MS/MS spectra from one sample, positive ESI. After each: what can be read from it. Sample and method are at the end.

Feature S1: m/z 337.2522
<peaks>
337.2527:710 C24H33O+ (precursor)
320.2454:54
319.2416:450 C24H31+ (loss of H2O)
293.2257:98 C22H29+ (loss of C2H4O)
265.1925:36
227.1435:521 C16H19O+
209.1326:999 C16H17+
199.1479:46 C15H19+
183.1173:44 C14H15+
171.1171:41 C13H15+
157.1012:31
131.0846:20
91.0626:24
85.0649:28
85.0282:23
81.0699:22
</peaks>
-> Best ion formula, uncertain: C24H33O+. Confidence 0.84. It comes off at 252 s.

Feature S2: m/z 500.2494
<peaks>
289.1793:714 C18H25O3+
271.1689:67 C18H23O2+
256.1486:46
203.1066:60 C13H15O2+
191.1071:291 C12H15O2+
175.0751:71 C11H11O2+
163.0759:50 C10H11O2+
151.0755:999 C9H11O2+
141.0177:82 C6H5O4+
65.9661:32
59.0497:35
50.0612:35
</peaks>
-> Ion C24H38NO10+, likely [M+NH4]+ of C24H34O10; structure open. Confidence 0.96. It comes off at 256 s.

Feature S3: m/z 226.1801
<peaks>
226.1805:999 C13H24NO2+ (precursor)
198.1853:64 C12H24NO+ (loss of CO)
181.1592:209 C12H21O+ (loss of CH3NO)
180.1747:932 C12H22N+ (loss of CH2O2)
163.1486:388 C12H19+ (loss of CH5NO2)
124.1120:65 C8H14N+
121.1013:239 C9H13+
107.0854:257 C8H11+
100.0760:191 C5H10NO+
97.1013:205 C7H13+
95.0857:370 C7H11+
93.0700:184 C7H9+
90.9768:284
83.0855:365 C6H11+
81.0700:475 C6H9+
69.0702:219 C5H9+
67.0545:68 C5H7+
55.0547:149 C4H7+
</peaks>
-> Composition C13H24NO2+; not identified further. Confidence 1.00. It comes off at 261 s.

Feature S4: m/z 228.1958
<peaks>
228.1954:172 C13H26NO2+ (precursor)
210.1852:293 C13H24NO+ (loss of H2O)
193.1588:222 C13H21O+ (loss of H2O + NH3)
175.1481:470 C13H19+ (loss of 2 H2O + NH3)
151.1485:50 C11H19+ (loss of C2H7NO2)
147.1165:84 C11H15+ (loss of C2H11NO2)
133.1010:179 C10H13+ (loss of C3H13NO2)
119.0854:85 C9H11+
109.1013:624 C8H13+
97.1013:239 C7H13+
97.0647:54 C6H9O+
95.0855:999 C7H11+
93.0697:50 C7H9+
83.0856:449 C6H11+
81.0701:388 C6H9+
69.0703:159 C5H9+
67.0546:277 C5H7+
55.0547:190 C4H7+
</peaks>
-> Composition C13H26NO2+; not identified further. Confidence 1.00. It comes off at 278 s.

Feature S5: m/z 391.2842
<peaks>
373.2744:420 C24H37O3+ (loss of H2O)
356.2682:88
355.2636:999 C24H35O2+ (loss of 2 H2O)
337.2524:216 C24H33O+ (loss of 3 H2O)
319.2427:89 C24H31+ (loss of H8O4)
213.1639:88 C16H21+
199.1481:124 C15H19+
173.1325:93 C13H17+
161.1325:123 C12H17+
159.1169:489 C12H15+
147.1167:119 C11H15+
145.1013:105 C11H13+
135.1167:115 C10H15+
133.1014:167 C10H13+
131.0858:115 C10H11+
107.0857:104 C8H11+
105.0699:196 C8H9+
81.0701:140 C6H9+
</peaks>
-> Ion C24H39O4+, likely [M+H]+ of C24H38O4; structure open. Likely class: Steroids and steroid derivatives. Confidence 0.81. It comes off at 282 s.
Structure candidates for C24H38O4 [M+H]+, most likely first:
  CC(CCC(=O)O)C1CCC2C3CC(=O)C4CC(O)CCC4(C)C3CCC12C 0.09
  3beta,7beta-Dihydroxychol-5-en-24-oic Acid, CC(CCC(=O)O)C1CCC2C3C(O)C=C4CC(O)CCC4(C)C3CCC12C 0.05
  something else 0.86

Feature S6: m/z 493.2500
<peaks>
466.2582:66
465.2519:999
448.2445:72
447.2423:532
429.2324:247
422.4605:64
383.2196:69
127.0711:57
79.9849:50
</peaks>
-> No annotation. It comes off at 283 s.

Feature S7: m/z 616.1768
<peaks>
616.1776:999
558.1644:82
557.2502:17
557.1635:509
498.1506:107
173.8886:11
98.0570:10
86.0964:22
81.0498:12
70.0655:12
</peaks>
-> No annotation. It comes off at 316 s.

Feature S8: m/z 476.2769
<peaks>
336.2614:68
335.2581:999 C21H35O3+
304.2639:164 C20H34NO+
261.2222:66 C18H29O+
147.1171:79 C11H15+
135.1168:55 C10H15+
121.1013:165 C9H13+
119.0856:80 C9H11+
109.1010:81 C8H13+
107.0859:61 C8H11+
105.0701:139 C8H9+
95.0856:265 C7H11+
93.0700:191 C7H9+
81.0702:292 C6H9+
79.0545:57 C6H7+
69.0702:75 C5H9+
67.0546:94 C5H7+
62.0605:588 C2H8NO+
</peaks>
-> Fragments are those of a lysophosphatidylethanolamine. Mass fits LPE 18:3, C23H42NO7P, as [M+H]+. Double-bond position and branching are not determined. It comes off at 339 s.

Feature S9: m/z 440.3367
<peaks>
440.3376:583 C25H46NO5+ (precursor)
145.0495:79 C6H9O4+
144.1019:21
137.1321:30
121.1011:28
109.1013:26
95.0858:37
93.0701:21
85.0286:999 C4H5O2+
81.0702:34
69.0702:29
67.0546:68 C5H7+
60.0813:152 C3H10N+
</peaks>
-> Lipid: CAR 18:2;O (C25H45NO5, [M+H]+). It comes off at 340 s.

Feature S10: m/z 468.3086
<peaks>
468.3089:110 C22H47NO7P+ (precursor)
450.2977:56 C22H45NO6P+ (loss of H2O)
285.2427:38
185.0771:20
184.0735:999 C5H15NO4P+
125.0001:63 C2H6O4P+
104.1071:939 C5H14NO+
86.0966:182 C5H12N+
60.0813:53 C3H10N+
</peaks>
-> [M+H]+ of LPC 14:0, C22H46NO7P (rule-based lipid annotation). It comes off at 340 s.

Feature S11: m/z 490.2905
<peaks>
490.2911:92 C22H46NNaO7P+ (precursor)
432.2207:34
431.2177:416 C19H37NaO7P+ (loss of C3H9N)
285.2418:104 C17H33O3+
146.9819:168 C2H5NaO4P+
104.1071:999 C5H14NO+
86.0966:163 C5H12N+
</peaks>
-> [M+Na]+ of LPC 14:0, C22H46NO7P; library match, given at the level the spectrum supports. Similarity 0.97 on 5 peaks. It comes off at 340 s.

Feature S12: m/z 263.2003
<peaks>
263.2011:999 C17H27O2+ (precursor)
245.1907:192 C17H25O+ (loss of H2O)
203.1797:255 C15H23+ (loss of C2H4O2)
175.1119:196 C12H15O+ (loss of C5H12O)
161.1327:327 C12H17+
161.0960:232 C11H13O+
147.1167:315 C11H15+
133.1012:372 C10H13+
131.0856:186 C10H11+
121.1010:305 C9H13+
119.0858:405 C9H11+
107.0857:332 C8H11+
105.0699:377 C8H9+
93.0699:572 C7H9+
91.0544:258 C7H7+
81.0701:246 C6H9+
79.0545:339 C6H7+
67.0546:212 C5H7+
</peaks>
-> Composition C17H27O2+; not identified further. Confidence 1.00. It comes off at 343 s.

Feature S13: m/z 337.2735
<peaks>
337.2738:999 C21H37O3+ (precursor)
135.1172:128 C10H15+
133.1013:153 C10H13+
123.1167:143 C9H15+
121.1014:166 C9H13+
109.1014:298 C8H13+
107.0857:147 C8H11+
105.0699:122 C8H9+
97.1012:202 C7H13+
95.0857:801 C7H11+
93.0700:200 C7H9+
83.0858:352 C6H11+
81.0701:936 C6H9+
79.0544:162 C6H7+
69.0703:578 C5H9+
67.0546:715 C5H7+
57.0340:269 C3H5O+
55.0548:284 C4H7+
</peaks>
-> Composition C21H37O3+; not identified further. Confidence 1.00. It comes off at 346 s.

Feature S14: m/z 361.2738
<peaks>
361.2741:388 C23H37O3+ (precursor)
133.1013:385 C10H13+
131.0857:293 C10H11+
129.0547:373 C6H9O3+
121.1013:330 C9H13+
119.0856:679 C9H11+
117.0700:260 C9H9+
107.0857:402 C8H11+
105.0700:590 C8H9+
95.0856:763 C7H11+
93.0700:854 C7H9+
91.0543:867 C7H7+
81.0701:884 C6H9+
79.0545:740 C6H7+
69.0702:405 C5H9+
67.0546:999 C5H7+
57.0340:373 C3H5O+
55.0548:272 C4H7+
</peaks>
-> Composition C23H37O3+; not identified further. Confidence 1.00. It comes off at 346 s.

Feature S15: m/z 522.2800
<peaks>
365.1570:30
338.2771:115
337.2739:999 C21H37O3+
284.0019:31
184.0733:51 C5H15NO4P+
147.1173:36
109.1015:67 C8H13+
104.1074:67 C5H14NO+
95.0857:150 C7H11+
88.0393:48 C3H6NO2+
83.0857:44 C6H11+
81.0701:181 C6H9+
69.0702:118 C5H9+
67.0546:137 C5H7+
55.0548:22
</peaks>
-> Composition C24H45NO9P+; not identified further. Likely class: Glycerophospholipids. Confidence 0.96. It comes off at 350 s.

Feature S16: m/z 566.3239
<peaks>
566.3218:48 C28H50NNaO7P+ (precursor)
184.0735:999
124.9999:91
104.1070:906 C5H14NO+
86.0966:220 C5H12N+
60.0813:68 C3H10N+
</peaks>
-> Composition C28H50NNaO7P+; not identified further. Likely class: Glycerophospholipids. Confidence 0.98. It comes off at 350 s.

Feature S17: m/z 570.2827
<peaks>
386.2774:140
385.2740:999 C25H37O3+
145.1013:114 C11H13+
133.1012:129 C10H13+
131.0856:190 C10H11+
129.0698:72 C10H9+
121.1012:105 C9H13+
119.0856:195 C9H11+
117.0699:137 C9H9+
107.0856:157 C8H11+
105.0699:213 C8H9+
95.0855:213 C7H11+
93.0699:380 C7H9+
91.0543:371 C7H7+
88.0394:141
81.0701:256
79.0544:323
67.0546:351
</peaks>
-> [M+H]+ of C28H44NO9P. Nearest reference: LPS 22:6; the fit is partial. It comes off at 351 s.

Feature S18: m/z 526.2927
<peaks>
386.2775:132
385.2741:999 C25H37O3+
145.1013:92 C11H13+
133.1013:112 C10H13+
131.0856:181 C10H11+
121.1013:85 C9H13+
119.0856:198 C9H11+
117.0700:126 C9H9+
107.0856:159 C8H11+
105.0700:222 C8H9+
95.0856:197 C7H11+
93.0700:363 C7H9+
91.0543:341 C7H7+
81.0701:267 C6H9+
79.0545:334 C6H7+
69.0703:70 C5H9+
67.0546:356 C5H7+
57.0340:70 C3H5O+
</peaks>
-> [M+H]+ of LPE 22:6, C27H44NO7P (rule-based lipid annotation). It comes off at 353 s.

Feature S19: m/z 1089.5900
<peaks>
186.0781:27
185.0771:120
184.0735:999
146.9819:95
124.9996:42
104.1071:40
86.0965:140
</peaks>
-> No annotation. It comes off at 358 s.

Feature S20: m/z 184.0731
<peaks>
184.0734:999 C5H15NO4P+ (precursor)
124.9999:419 C2H6O4P+ (loss of C3H9N)
104.1070:16
98.9842:23
86.0965:615 C5H12N+ (loss of H3PO4)
71.0732:22
60.0812:126 C3H10N+
</peaks>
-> Composition C5H15NO4P+; not identified further. Confidence 1.00. It comes off at 358 s.

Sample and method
Source: Mus musculus
MS platform: Q Exactive
Material: liver
Method: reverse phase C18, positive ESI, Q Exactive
Extract: methanol-water (1:1)
Title: ABX 3D Mouse Plates 1-16
Tags: 3DMouse
Repository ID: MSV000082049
